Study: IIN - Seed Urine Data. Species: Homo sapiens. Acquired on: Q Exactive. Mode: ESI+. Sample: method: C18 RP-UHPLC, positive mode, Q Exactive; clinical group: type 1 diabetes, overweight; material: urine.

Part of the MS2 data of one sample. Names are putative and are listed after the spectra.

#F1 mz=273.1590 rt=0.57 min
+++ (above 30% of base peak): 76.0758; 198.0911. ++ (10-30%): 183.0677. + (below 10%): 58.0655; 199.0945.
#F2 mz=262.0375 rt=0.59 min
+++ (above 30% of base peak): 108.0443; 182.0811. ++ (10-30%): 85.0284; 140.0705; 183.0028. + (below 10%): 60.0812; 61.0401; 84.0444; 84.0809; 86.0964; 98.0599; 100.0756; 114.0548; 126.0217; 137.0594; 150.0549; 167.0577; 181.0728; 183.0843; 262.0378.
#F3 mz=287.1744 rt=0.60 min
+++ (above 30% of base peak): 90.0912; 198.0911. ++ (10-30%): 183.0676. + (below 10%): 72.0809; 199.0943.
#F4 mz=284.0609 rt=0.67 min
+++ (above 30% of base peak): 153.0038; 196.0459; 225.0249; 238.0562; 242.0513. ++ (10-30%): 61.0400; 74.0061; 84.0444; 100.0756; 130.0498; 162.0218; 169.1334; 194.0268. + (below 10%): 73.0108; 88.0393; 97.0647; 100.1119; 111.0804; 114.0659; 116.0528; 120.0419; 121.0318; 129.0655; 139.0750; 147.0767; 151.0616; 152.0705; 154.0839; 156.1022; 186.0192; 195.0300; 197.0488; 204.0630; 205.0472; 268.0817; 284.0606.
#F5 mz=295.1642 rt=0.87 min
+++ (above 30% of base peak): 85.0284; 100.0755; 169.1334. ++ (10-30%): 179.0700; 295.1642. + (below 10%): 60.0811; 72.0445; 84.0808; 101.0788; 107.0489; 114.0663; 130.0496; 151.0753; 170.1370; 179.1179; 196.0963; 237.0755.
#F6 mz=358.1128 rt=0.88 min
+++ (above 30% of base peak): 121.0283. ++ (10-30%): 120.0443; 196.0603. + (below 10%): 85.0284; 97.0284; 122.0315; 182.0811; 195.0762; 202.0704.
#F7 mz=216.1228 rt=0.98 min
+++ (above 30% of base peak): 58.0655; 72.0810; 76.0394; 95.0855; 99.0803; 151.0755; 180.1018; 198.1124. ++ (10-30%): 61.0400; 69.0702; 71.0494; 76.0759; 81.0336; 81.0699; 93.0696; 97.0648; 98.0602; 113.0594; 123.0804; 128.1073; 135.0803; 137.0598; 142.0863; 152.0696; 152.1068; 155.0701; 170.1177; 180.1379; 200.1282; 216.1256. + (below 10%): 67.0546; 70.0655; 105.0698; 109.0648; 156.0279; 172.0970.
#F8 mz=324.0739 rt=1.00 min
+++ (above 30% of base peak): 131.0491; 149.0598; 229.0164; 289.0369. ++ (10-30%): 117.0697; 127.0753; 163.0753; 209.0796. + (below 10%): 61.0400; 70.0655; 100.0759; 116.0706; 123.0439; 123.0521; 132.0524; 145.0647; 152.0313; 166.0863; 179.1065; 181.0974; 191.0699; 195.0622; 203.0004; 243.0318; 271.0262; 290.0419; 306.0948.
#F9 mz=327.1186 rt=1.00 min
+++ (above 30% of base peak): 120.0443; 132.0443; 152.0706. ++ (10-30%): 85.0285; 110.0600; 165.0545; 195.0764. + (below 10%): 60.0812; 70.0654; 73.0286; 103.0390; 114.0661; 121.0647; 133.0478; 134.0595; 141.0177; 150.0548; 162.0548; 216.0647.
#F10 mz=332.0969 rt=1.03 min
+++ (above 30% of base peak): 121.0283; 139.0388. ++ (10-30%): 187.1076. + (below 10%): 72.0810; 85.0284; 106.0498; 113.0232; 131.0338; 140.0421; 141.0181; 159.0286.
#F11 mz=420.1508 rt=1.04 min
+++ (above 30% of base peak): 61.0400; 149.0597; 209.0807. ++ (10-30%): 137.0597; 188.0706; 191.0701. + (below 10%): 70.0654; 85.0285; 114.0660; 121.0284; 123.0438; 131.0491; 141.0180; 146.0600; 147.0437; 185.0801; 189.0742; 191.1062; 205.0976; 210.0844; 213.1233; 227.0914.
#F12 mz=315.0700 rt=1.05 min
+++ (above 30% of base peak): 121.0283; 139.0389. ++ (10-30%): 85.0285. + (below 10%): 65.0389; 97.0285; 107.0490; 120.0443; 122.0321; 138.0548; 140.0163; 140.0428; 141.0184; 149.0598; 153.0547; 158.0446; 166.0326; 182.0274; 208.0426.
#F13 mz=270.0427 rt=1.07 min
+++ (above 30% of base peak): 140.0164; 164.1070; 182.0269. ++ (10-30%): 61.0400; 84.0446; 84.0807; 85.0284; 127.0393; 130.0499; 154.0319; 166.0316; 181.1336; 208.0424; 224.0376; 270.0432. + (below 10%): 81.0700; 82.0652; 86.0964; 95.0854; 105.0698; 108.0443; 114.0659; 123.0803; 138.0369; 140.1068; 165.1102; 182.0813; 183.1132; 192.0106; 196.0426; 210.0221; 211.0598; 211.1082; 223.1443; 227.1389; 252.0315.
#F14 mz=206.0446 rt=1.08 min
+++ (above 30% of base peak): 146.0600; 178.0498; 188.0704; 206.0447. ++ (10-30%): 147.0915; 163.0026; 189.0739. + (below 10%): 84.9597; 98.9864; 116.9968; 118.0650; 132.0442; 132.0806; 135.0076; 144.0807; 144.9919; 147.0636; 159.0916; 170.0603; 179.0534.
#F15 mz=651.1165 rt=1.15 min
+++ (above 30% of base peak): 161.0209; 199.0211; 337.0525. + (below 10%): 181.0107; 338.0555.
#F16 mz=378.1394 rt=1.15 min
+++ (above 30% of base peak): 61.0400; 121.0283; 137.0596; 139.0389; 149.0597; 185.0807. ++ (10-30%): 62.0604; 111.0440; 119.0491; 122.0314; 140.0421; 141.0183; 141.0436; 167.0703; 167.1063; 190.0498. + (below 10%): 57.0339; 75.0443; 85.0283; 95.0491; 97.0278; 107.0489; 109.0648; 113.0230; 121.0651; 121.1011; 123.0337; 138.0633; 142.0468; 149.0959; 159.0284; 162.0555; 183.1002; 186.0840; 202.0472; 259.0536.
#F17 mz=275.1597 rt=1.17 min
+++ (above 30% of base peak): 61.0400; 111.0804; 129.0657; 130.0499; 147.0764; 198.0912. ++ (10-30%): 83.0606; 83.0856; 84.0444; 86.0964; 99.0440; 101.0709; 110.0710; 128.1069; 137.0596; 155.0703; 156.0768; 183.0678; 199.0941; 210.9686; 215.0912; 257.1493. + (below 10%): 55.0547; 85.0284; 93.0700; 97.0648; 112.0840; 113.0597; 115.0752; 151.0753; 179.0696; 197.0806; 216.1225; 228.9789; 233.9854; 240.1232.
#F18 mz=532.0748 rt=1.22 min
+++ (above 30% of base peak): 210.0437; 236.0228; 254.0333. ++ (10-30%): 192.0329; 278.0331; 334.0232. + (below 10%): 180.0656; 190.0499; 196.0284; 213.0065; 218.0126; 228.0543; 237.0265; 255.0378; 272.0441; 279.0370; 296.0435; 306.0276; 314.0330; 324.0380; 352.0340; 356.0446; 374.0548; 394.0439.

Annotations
F1 (273.1590): Best formula C16H20N2O2 as [M+H]+; not identified further.
Fragment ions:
  m/z 58.0655 C3H8N+
  m/z 76.0758 C3H10NO+
  m/z 183.0677 C12H9NO+•
  m/z 198.0911 C13H12NO+ (loss of C3H9NO)
F2 (262.0375): Likely formula C9H11NO6S ([M+H]+, ion C9H12NO6S+). Class: Organic sulfuric acids and derivatives.
Fragment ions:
  m/z 85.0284 C4H5O2+
  m/z 98.0599 C5H8NO+
  m/z 100.0756 C5H10NO+
  m/z 108.0443 C6H6NO+
  m/z 114.0548 C5H8NO2+
  m/z 126.0217 C2H8NO3S+
  m/z 140.0705 C7H10NO2+
  m/z 150.0549 C8H8NO2+
  m/z 182.0811 C9H12NO3+ (loss of SO3)
  m/z 262.0378 C9H12NO6S+ (precursor)
Possible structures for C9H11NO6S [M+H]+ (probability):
  (4-acetamido-2-methoxyphenyl) hydrogen sulfate, COc1cc(NC(C)=O)ccc1OS(=O)(=O)O 44%
  COc1ccc(NC(C)=O)cc1OS(=O)(=O)O (in silico) 8%
  something else 48%
F3 (287.1744): Likely formula C17H22N2O2 ([M+H]+, ion C17H23N2O2+).
Fragment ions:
  m/z 72.0809 C4H10N+
  m/z 90.0912 C4H12NO+
  m/z 183.0676 C12H9NO+•
  m/z 198.0911 C13H12NO+ (loss of C4H11NO)
Possible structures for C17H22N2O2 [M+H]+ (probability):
  4-[1-[2-(dimethylamino)ethoxy]-1-pyridin-2-ylethyl]phenol, CN(C)CCOC(C)(c1ccc(O)cc1)c1ccccn1 9%
  CN(C)CCOC(C)(c1cccc(O)c1)c1ccccn1 (in silico) 4%
  something else 87%
F4 (284.0609): Likely formula C9H17NO5S2 ([M+H]+, ion C9H18NO5S2+). Class: Carboxylic acids and derivatives.
Fragment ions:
  m/z 73.0108 C3H5S+
  m/z 74.0061 C2H4NS+
  m/z 84.0444 C4H6NO+
  m/z 88.0393 C3H6NO2+
  m/z 97.0647 C6H9O+
  m/z 100.0756 C5H10NO+
  m/z 100.1119 C6H14N+
  m/z 111.0804 C7H11O+
  m/z 116.0528 C5H10NS+
  m/z 121.0318 C4H9O2S+
  m/z 130.0498 C5H8NO3+
  m/z 151.0616 C6H15S2+
  m/z 152.0705 C8H10NO2+
  m/z 153.0038 C4H9O2S2+
  m/z 156.1022 C8H14NO2+
  m/z 162.0218 C5H8NO3S+
  m/z 194.0268 C9H8NO2S+ (loss of H10O3S)
  m/z 196.0459 C6H14NO2S2+ (loss of C3H4O3)
  m/z 225.0249 C7H13O4S2+ (loss of C2H5NO)
  m/z 238.0562 C8H16NO3S2+ (loss of CH2O2)
  m/z 242.0513 C7H16NO4S2+ (loss of C2H2O)
  m/z 284.0606 C9H18NO5S2+ (precursor)
Possible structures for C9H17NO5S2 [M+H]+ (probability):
  CC(=O)NC(CSCCCS(C)(=O)=O)C(=O)O (in silico) 13%
  2-acetamido-3-(2-ethylsulfonylethylsulfanyl)propanoic acid, CCS(=O)(=O)CCSCC(NC(C)=O)C(=O)O 6%
  something else 81%
F5 (295.1642): C15H23N2O4+ fits the precursor and fragments; [M+H]+ of C15H22N2O4. Structure not assigned.
Fragment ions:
  m/z 60.0811 C3H10N+
  m/z 85.0284 C4H5O2+
  m/z 100.0755 C5H10NO+
  m/z 107.0489 C7H7O+
  m/z 169.1334 C9H17N2O+
  m/z 179.0700 C10H11O3+
  m/z 295.1642 C15H23N2O4+ (precursor)
F6 (358.1128): Likely formula C15H19NO9 ([M+H]+, ion C15H20NO9+).
Fragment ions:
  m/z 85.0284 C4H5O2+
  m/z 120.0443 C7H6NO+
  m/z 121.0283 C7H5O2+
  m/z 196.0603 C9H10NO4+
  m/z 202.0704 C8H12NO5+
Possible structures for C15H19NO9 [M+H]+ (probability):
  O=C(O)CNC(=O)c1ccc(OC2OC(CO)C(O)C(O)C2O)cc1 (in silico) 13%
  something else 87%
F7 (216.1228): Likely formula C10H17NO4 ([M+H]+, ion C10H18NO4+). Class: Carboxylic acids and derivatives.
Fragment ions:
  m/z 58.0655 C3H8N+
  m/z 67.0546 C5H7+
  m/z 69.0702 C5H9+
  m/z 70.0655 C4H8N+
  m/z 71.0494 C4H7O+
  m/z 72.0810 C4H10N+
  m/z 76.0394 C2H6NO2+
  m/z 76.0759 C3H10NO+
  m/z 81.0336 C5H5O+
  m/z 81.0699 C6H9+
  m/z 93.0696 C7H9+
  m/z 95.0855 C7H11+
  m/z 97.0648 C6H9O+
  m/z 98.0602 C5H8NO+
  m/z 99.0803 C6H11O+
  m/z 105.0698 C8H9+
  m/z 109.0648 C7H9O+
  m/z 113.0594 C6H9O2+
  m/z 123.0804 C8H11O+ (loss of C2H7NO3)
  m/z 128.1073 C7H14NO+ (loss of C3H4O3)
  m/z 135.0803 C9H11O+ (loss of CH7NO3)
  m/z 137.0598 C8H9O2+ (loss of C2H9NO2)
  m/z 142.0863 C7H12NO2+ (loss of C3H6O2)
  m/z 151.0755 C9H11O2+ (loss of CH7NO2)
  m/z 152.0696 C8H10NO2+ (loss of C2H8O2)
  m/z 152.1068 C9H14NO+ (loss of CH2O2 + H2O)
  m/z 155.0701 C8H11O3+ (loss of C2H7NO)
  m/z 170.1177 C9H16NO2+ (loss of CH2O2)
  m/z 172.0970 C8H14NO3+ (loss of C2H4O)
  m/z 180.1018 C10H14NO2+ (loss of 2 H2O)
  m/z 198.1124 C10H16NO3+ (loss of H2O)
F8 (324.0739): Likely formula C11H14O8S ([M+NH4]+, ion C11H18NO8S+).
Fragment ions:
  m/z 117.0697 C9H9+
  m/z 123.0439 C7H7O2+
  m/z 127.0753 C7H11O2+
  m/z 131.0491 C9H7O+
  m/z 145.0647 C10H9O+
  m/z 149.0598 C9H9O2+
  m/z 163.0753 C10H11O2+
  m/z 166.0863 C9H12NO2+
  m/z 203.0004 C7H7O5S+
  m/z 229.0164 C9H9O5S+ (loss of C2H9NO3)
  m/z 243.0318 C10H11O5S+ (loss of CH7NO3)
  m/z 271.0262 C11H11O6S+ (loss of 2 H2O + NH3)
  m/z 289.0369 C11H13O7S+ (loss of H2O + NH3)
Possible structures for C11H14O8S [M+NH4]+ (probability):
  4-hydroxy-5-(4-hydroxy-3-sulfooxyphenyl)pentanoic acid, O=C(O)CCC(O)Cc1ccc(O)c(OS(=O)(=O)O)c1 25%
  4-Hydroxy-5-(3',4'-dihydroxyphenyl)-valeric acid 4'-sulfate, O=C(O)CCC(O)Cc1ccc(OS(=O)(=O)O)c(O)c1 7%
  4-hydroxy-5-(dihydroxyphenyl)-valeric acid-O-sulphate, O=C(CCC(O)Cc1ccc(O)c(O)c1)OS(=O)(=O)O 3%
  something else 65%
F9 (327.1186): Likely formula C14H18N2O7 ([M+H]+, ion C14H19N2O7+).
Fragment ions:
  m/z 73.0286 C3H5O2+
  m/z 85.0285 C4H5O2+
  m/z 103.0390 C4H7O3+
  m/z 110.0600 C6H8NO+
  m/z 120.0443 C7H6NO+
  m/z 121.0647 C8H9O+
  m/z 132.0443 C8H6NO+
  m/z 134.0595 C8H8NO+
  m/z 150.0548 C8H8NO2+
  m/z 152.0706 C8H10NO2+
  m/z 165.0545 C9H9O3+
  m/z 195.0764 C9H11N2O3+
F10 (332.0969): Likely formula C13H14O9 ([M+NH4]+, ion C13H18NO9+). Class: Organooxygen compounds.
Fragment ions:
  m/z 85.0284 C4H5O2+
  m/z 121.0283 C7H5O2+
  m/z 139.0388 C7H7O3+
Possible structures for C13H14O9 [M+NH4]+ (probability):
  1-Salicylate glucuronide, O=C(O)c1ccccc1OC1OC(C(=O)O)C(O)C(O)C1O 24%
  Salicylacyl glucuronide, O=C(OC1OC(C(=O)O)C(O)C(O)C1O)c1ccccc1O 13%
  O=C(O)c1ccc(OC2OC(C(=O)O)C(O)C(O)C2O)cc1 5%
  something else 58%
F11 (420.1508): Likely formula C17H22O11 ([M+NH4]+, ion C17H26NO11+).
Fragment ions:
  m/z 123.0438 C7H7O2+
  m/z 131.0491 C9H7O+
  m/z 137.0597 C8H9O2+
  m/z 141.0180 C6H5O4+
  m/z 147.0437 C9H7O2+
  m/z 149.0597 C9H9O2+
  m/z 185.0801 C9H13O4+
  m/z 188.0706 C11H10NO2+
  m/z 191.0701 C11H11O3+
  m/z 209.0807 C11H13O4+
  m/z 227.0914 C11H15O5+
Possible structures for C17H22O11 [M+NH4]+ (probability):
  O=C(CCC(O)Cc1ccc(O)c(O)c1)OC1OC(C(=O)O)C(O)C(O)C1O 18%
  O=C(CCC(O)Cc1cc(O)cc(O)c1)OC1OC(C(=O)O)C(O)C(O)C1O 4%
  something else 78%
F12 (315.0700): Likely formula C13H14O9 ([M+H]+, ion C13H15O9+). Class: Organooxygen compounds.
Fragment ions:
  m/z 85.0285 C4H5O2+
  m/z 121.0283 C7H5O2+
  m/z 139.0389 C7H7O3+
  m/z 141.0184 C6H5O4+
  m/z 149.0598 C9H9O2+
Possible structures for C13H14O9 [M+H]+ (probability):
  1-Salicylate glucuronide, O=C(O)c1ccccc1OC1OC(C(=O)O)C(O)C(O)C1O 6%
  Salicylacyl glucuronide, O=C(OC1OC(C(=O)O)C(O)C(O)C1O)c1ccccc1O 4%
  something else 90%
F13 (270.0427): Likely formula C11H11NO5S ([M+H]+, ion C11H12NO5S+). Class: Benzene and substituted derivatives.
Fragment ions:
  m/z 81.0700 C6H9+
  m/z 82.0652 C5H8N+
  m/z 84.0446 C4H6NO+
  m/z 85.0284 C4H5O2+
  m/z 108.0443 C6H6NO+
  m/z 123.0803 C8H11O+
  m/z 127.0393 C6H7O3+
  m/z 130.0499 C5H8NO3+
  m/z 138.0369 C7H8NS+
  m/z 140.0164 C6H6NOS+
  m/z 154.0319 C7H8NOS+
  m/z 166.0316 C8H8NOS+
  m/z 182.0269 C8H8NO2S+ (loss of C3H4O3)
  m/z 182.0813 C9H12NO3+ (loss of C2O2S)
  m/z 192.0106 C9H6NO2S+ (loss of C2H6O3)
  m/z 196.0426 C9H10NO2S+ (loss of C2H2O3)
  m/z 208.0424 C10H10NO2S+ (loss of CH2O3)
  m/z 210.0221 C9H8NO3S+ (loss of C2H4O2)
  m/z 211.0598 C10H11O5+ (loss of CHNS)
  m/z 224.0376 C10H10NO3S+ (loss of CH2O2)
  m/z 252.0315 C11H10NO4S+ (loss of H2O)
  m/z 270.0432 C11H12NO5S+ (precursor)
Possible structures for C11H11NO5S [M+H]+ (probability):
  3-(5-acetamido-2-hydroxyphenyl)sulfanyl-2-oxopropanoic acid, CC(=O)Nc1ccc(O)c(SCC(=O)C(=O)O)c1 51%
  something else 49%
F14 (206.0446): Likely formula C10H7NO4 ([M+H]+, ion C10H8NO4+).
Fragment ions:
  m/z 118.0650 C8H8N+ (loss of C2O4)
  m/z 178.0498 C9H8NO3+ (loss of CO)
  m/z 206.0447 C10H8NO4+ (precursor)
Possible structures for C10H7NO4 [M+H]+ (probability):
  xanthurenic acid, O=C(O)c1cc(O)c2cccc(O)c2n1 22%
  6-hydroxykynurenic acid, O=C(O)c1cc(=O)c2cc(O)ccc2[nH]1 4%
  something else 74%
F15 (651.1165): Composition C26H28NaO18+; not identified further. Class: Organooxygen compounds.
Fragment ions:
  m/z 161.0209 C7H6NaO3+
  m/z 181.0107 C6H6NaO5+
  m/z 199.0211 C6H8NaO6+
  m/z 337.0525 C13H14NaO9+
F16 (378.1394): Composition C15H24NO10+; not identified further.
Fragment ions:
  m/z 57.0339 C3H5O+
  m/z 75.0443 C3H7O2+
  m/z 85.0283 C4H5O2+
  m/z 95.0491 C6H7O+
  m/z 109.0648 C7H9O+
  m/z 111.0440 C6H7O2+
  m/z 113.0230 C5H5O3+
  m/z 119.0491 C8H7O+
  m/z 121.0283 C7H5O2+
  m/z 121.0651 C8H9O+
  m/z 121.1011 C9H13+
  m/z 137.0596 C8H9O2+
  m/z 139.0389 C7H7O3+
  m/z 141.0183 C6H5O4+
  m/z 149.0597 C9H9O2+
  m/z 149.0959 C10H13O+
  m/z 162.0555 C9H8NO2+
  m/z 167.0703 C9H11O3+
  m/z 167.1063 C10H15O2+
  m/z 185.0807 C9H13O4+
  m/z 190.0498 C10H8NO3+
F17 (275.1597): Likely formula C12H22N2O5 ([M+H]+, ion C12H23N2O5+). Class: Carboxylic acids and derivatives.
Fragment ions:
  m/z 55.0547 C4H7+
  m/z 83.0606 C4H7N2+
  m/z 83.0856 C6H11+
  m/z 84.0444 C4H6NO+
  m/z 85.0284 C4H5O2+
  m/z 86.0964 C5H12N+
  m/z 97.0648 C6H9O+
  m/z 99.0440 C5H7O2+
  m/z 101.0709 C4H9N2O+
  m/z 111.0804 C7H11O+
  m/z 115.0752 C6H11O2+
  m/z 128.1069 C7H14NO+
  m/z 129.0657 C5H9N2O2+
  m/z 130.0499 C5H8NO3+
  m/z 137.0596 C8H9O2+
  m/z 147.0764 C5H11N2O3+
  m/z 151.0753 C9H11O2+
  m/z 155.0703 C8H11O3+
  m/z 179.0696 C10H11O3+ (loss of C2H12N2O2)
  m/z 197.0806 C10H13O4+ (loss of C2H10N2O)
  m/z 215.0912 C10H15O5+ (loss of C2H8N2)
  m/z 216.1225 C10H18NO4+ (loss of C2H5NO)
  m/z 240.1232 C12H18NO4+ (loss of H2O + NH3)
  m/z 257.1493 C12H21N2O4+ (loss of H2O)
Possible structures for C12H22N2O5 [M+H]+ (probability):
  N(2)-(3-hydroxy-3-methylhexanoyl)-glutamine, CCCC(C)(O)CC(=O)NC(CCC(N)=O)C(=O)O 6%
  5-amino-2-(3-hydroxyheptanoylamino)-5-oxopentanoic acid, CCCCC(O)CC(=O)NC(CCC(N)=O)C(=O)O (in silico) 4%
  something else 90%
F18 (532.0748): Level 4: C20H22NO14S+.
Fragment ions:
  m/z 192.0329 C6H10NO4S+
  m/z 210.0437 C6H12NO5S+
  m/z 228.0543 C6H14NO6S+
  m/z 236.0228 C7H10NO6S+
  m/z 254.0333 C7H12NO7S+
  m/z 272.0441 C7H14NO8S+
  m/z 278.0331 C9H12NO7S+
  m/z 296.0435 C9H14NO8S+
  m/z 306.0276 C10H12NO8S+
  m/z 324.0380 C10H14NO9S+
  m/z 334.0232 C11H12NO9S+
  m/z 352.0340 C11H14NO10S+
  m/z 394.0439 C13H16NO11S+
